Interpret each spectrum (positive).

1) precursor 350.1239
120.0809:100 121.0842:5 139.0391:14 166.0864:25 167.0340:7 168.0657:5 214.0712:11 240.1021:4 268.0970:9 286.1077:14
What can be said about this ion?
Ion formula C17H20NO7+; adduct and structure open. Likely class: Carboxylic acids and derivatives. RT = 3.1 min.
Peaks:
m/z 120.0809 C8H10N+
m/z 139.0391 C7H7O3+
m/z 166.0864 C9H12NO2+
m/z 167.0340 C8H7O4+
m/z 168.0657 C8H10NO3+
m/z 214.0712 C9H12NO5+
m/z 240.1021 C15H14NO2+
m/z 268.0970 C16H14NO3+ (loss of CH6O4)
m/z 286.1077 C16H16NO4+ (loss of CH2O2 + H2O)

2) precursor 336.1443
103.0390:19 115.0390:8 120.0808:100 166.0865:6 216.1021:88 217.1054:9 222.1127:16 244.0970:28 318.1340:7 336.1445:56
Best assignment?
Ion formula C17H22NO6+; adduct and structure open. RT = 3.2 min.
Peaks:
m/z 103.0390 C4H7O3+
m/z 115.0390 C5H7O3+
m/z 120.0808 C8H10N+
m/z 166.0865 C9H12NO2+
m/z 216.1021 C13H14NO2+
m/z 222.1127 C12H16NO3+
m/z 244.0970 C14H14NO3+ (loss of C3H8O3)
m/z 318.1340 C17H20NO5+ (loss of H2O)
m/z 336.1445 C17H22NO6+ (precursor)

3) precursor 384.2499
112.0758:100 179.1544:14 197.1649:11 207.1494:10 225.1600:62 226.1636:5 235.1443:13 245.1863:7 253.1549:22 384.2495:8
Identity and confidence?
C19H34N3O5+; most likely C19H33N3O5 as [M+H]+. No structure assigned. Likely class: Carboxylic acids and derivatives. RT = 3.2 min.
Peaks:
m/z 112.0758 C6H10NO+
m/z 179.1544 C11H19N2+
m/z 197.1649 C11H21N2O+
m/z 207.1494 C12H19N2O+
m/z 225.1600 C12H21N2O2+
m/z 235.1443 C13H19N2O2+
m/z 245.1863 C12H25N2O3+
m/z 253.1549 C13H21N2O3+
m/z 384.2495 C19H34N3O5+ (precursor)

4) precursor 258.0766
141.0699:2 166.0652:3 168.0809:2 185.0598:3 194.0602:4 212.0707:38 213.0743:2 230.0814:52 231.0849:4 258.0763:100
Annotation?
C14H12NO4+; most likely C14H11NO4 as [M+H]+. No structure assigned. RT = 3.2 min.
Peaks:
m/z 141.0699 C11H9+
m/z 166.0652 C12H8N+ (loss of C2H4O4)
m/z 185.0598 C12H9O2+ (loss of C2H3NO2)
m/z 194.0602 C13H8NO+ (loss of CH2O2 + H2O)
m/z 212.0707 C13H10NO2+ (loss of CH2O2)
m/z 230.0814 C13H12NO3+ (loss of CO)
m/z 258.0763 C14H12NO4+ (precursor)

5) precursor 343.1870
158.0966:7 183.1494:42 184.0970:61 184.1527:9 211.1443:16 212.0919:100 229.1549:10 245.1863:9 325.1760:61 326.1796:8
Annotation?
C16H27N2O6+; most likely C16H26N2O6 as [M+H]+. No structure assigned. RT = 3.2 min.
Peaks:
m/z 158.0966 C11H12N+
m/z 183.1494 C10H19N2O+
m/z 184.0970 C9H14NO3+
m/z 211.1443 C11H19N2O2+
m/z 212.0919 C10H14NO4+
m/z 229.1549 C11H21N2O3+
m/z 245.1863 C12H25N2O3+ (loss of C4H2O3)
m/z 325.1760 C16H25N2O5+ (loss of H2O)
Chance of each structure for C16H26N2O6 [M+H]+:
CCC(C)C(NC(=O)C1CCCN1C(=O)CCCC(=O)O)C(=O)O (in silico) 7%
CC(C)CC(NC(=O)C1CCCN1C(=O)CCCC(=O)O)C(=O)O (in silico) 5%
not listed 88%

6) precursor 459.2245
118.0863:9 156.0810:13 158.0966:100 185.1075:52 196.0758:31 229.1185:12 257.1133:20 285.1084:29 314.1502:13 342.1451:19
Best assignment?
C23H31N4O6+; most likely C23H30N4O6 as [M+H]+. No structure assigned. Likely class: Carboxylic acids and derivatives. RT = 3.2 min.
Peaks:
m/z 118.0863 C5H12NO2+
m/z 156.0810 C11H10N+
m/z 158.0966 C11H12N+
m/z 185.1075 C12H13N2+
m/z 196.0758 C13H10NO+
m/z 229.1185 C10H17N2O4+
m/z 257.1133 C11H17N2O5+
m/z 285.1084 C12H17N2O6+
m/z 314.1502 C17H20N3O3+
m/z 342.1451 C18H20N3O4+

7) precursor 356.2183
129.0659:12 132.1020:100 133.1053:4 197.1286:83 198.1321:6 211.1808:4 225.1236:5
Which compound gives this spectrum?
C17H30N3O5+; most likely C17H29N3O5 as [M+H]+. No structure assigned. RT = 3.3 min.
Peaks:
m/z 129.0659 C5H9N2O2+
m/z 132.1020 C6H14NO2+
m/z 197.1286 C10H17N2O2+
m/z 225.1236 C11H17N2O3+

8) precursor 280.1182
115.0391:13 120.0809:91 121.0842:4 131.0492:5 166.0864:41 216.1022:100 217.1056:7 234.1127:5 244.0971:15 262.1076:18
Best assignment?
C14H18NO5+; most likely C14H17NO5 as [M+H]+. No structure assigned. RT = 3.3 min.
Peaks:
m/z 115.0391 C5H7O3+
m/z 120.0809 C8H10N+
m/z 131.0492 C9H7O+
m/z 166.0864 C9H12NO2+
m/z 216.1022 C13H14NO2+ (loss of CH2O2 + H2O)
m/z 234.1127 C13H16NO3+ (loss of CH2O2)
m/z 244.0971 C14H14NO3+ (loss of 2 H2O)
m/z 262.1076 C14H16NO4+ (loss of H2O)
Chance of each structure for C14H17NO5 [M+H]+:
5-[[(1S)-1-carboxy-2-phenylethyl]amino]-5-oxopentanoic acid, O=C(O)CCCC(=O)NC(Cc1ccccc1)C(=O)O 14%
CC(CC(=O)NC(Cc1ccccc1)C(=O)O)C(=O)O (in silico) 4%
CC(CC(=O)O)C(=O)NC(Cc1ccccc1)C(=O)O (in silico) 4%
not listed 78%

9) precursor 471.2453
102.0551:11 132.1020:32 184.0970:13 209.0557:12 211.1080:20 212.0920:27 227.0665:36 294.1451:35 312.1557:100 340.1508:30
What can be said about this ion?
Tentative composition C21H35N4O8+. RT = 3.3 min.
Peaks:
m/z 102.0551 C4H8NO2+
m/z 132.1020 C6H14NO2+
m/z 184.0970 C9H14NO3+
m/z 209.0557 C9H9N2O4+
m/z 211.1080 C10H15N2O3+
m/z 212.0920 C10H14NO4+
m/z 227.0665 C9H11N2O5+
m/z 294.1451 C14H20N3O4+
m/z 312.1557 C14H22N3O5+
m/z 340.1508 C15H22N3O6+

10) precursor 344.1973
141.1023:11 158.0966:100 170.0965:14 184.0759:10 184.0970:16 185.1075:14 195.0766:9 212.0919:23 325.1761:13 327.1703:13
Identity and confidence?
C19H26N3O3+; most likely C19H25N3O3 as [M+H]+. No structure assigned. Likely class: Carboxylic acids and derivatives. RT = 3.3 min.
Peaks:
m/z 141.1023 C7H13N2O+
m/z 158.0966 C11H12N+
m/z 170.0965 C12H12N+
m/z 184.0759 C12H10NO+
m/z 184.0970 C9H14NO3+
m/z 185.1075 C12H13N2+
m/z 195.0766 C9H11N2O3+
m/z 327.1703 C19H23N2O3+ (loss of NH3)
Chance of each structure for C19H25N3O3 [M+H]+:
CCC(C)C(NC(=O)C1Cc2c([nH]c3ccccc23)C(C)N1)C(=O)O (in silico) 11%
CC(C)CC(NC(=O)C1Cc2c([nH]c3ccccc23)C(C)N1)C(=O)O (in silico) 3%
not listed 86%

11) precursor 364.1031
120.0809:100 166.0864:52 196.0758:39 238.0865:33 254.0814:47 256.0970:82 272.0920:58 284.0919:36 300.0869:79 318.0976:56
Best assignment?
C17H18NO8+; most likely C17H17NO8 as [M+H]+. No structure assigned. RT = 3.4 min.
Peaks:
m/z 120.0809 C8H10N+
m/z 166.0864 C9H12NO2+
m/z 196.0758 C13H10NO+
m/z 238.0865 C15H12NO2+
m/z 254.0814 C15H12NO3+
m/z 256.0970 C15H14NO3+
m/z 272.0920 C15H14NO4+ (loss of C2H4O4)
m/z 284.0919 C16H14NO4+ (loss of CH4O4)
m/z 300.0869 C16H14NO5+ (loss of CH2O2 + H2O)
m/z 318.0976 C16H16NO6+ (loss of CH2O2)

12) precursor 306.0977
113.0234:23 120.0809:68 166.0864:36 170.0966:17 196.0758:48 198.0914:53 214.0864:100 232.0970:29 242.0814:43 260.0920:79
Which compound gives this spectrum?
C15H16NO6+; most likely C15H15NO6 as [M+H]+. No structure assigned. Likely class: Carboxylic acids and derivatives. RT = 3.4 min.
Peaks:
m/z 113.0234 C5H5O3+
m/z 120.0809 C8H10N+
m/z 166.0864 C9H12NO2+
m/z 170.0966 C12H12N+
m/z 196.0758 C13H10NO+
m/z 198.0914 C13H12NO+
m/z 214.0864 C13H12NO2+ (loss of C2H4O4)
m/z 232.0970 C13H14NO3+ (loss of C2H2O3)
m/z 242.0814 C14H12NO3+ (loss of CH2O2 + H2O)
m/z 260.0920 C14H14NO4+ (loss of CH2O2)

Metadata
Sample origin: Streptomyces sp. OK885
Acquired on: Q Exactive
Sample: material: culture supernatant; strain: Streptomyces sp. OK885; medium: R2A; method: C18 reverse phase, positive mode, Q Exactive; extract: methanol-water (1:1)
Project: Populus trees 153 microbial isolates
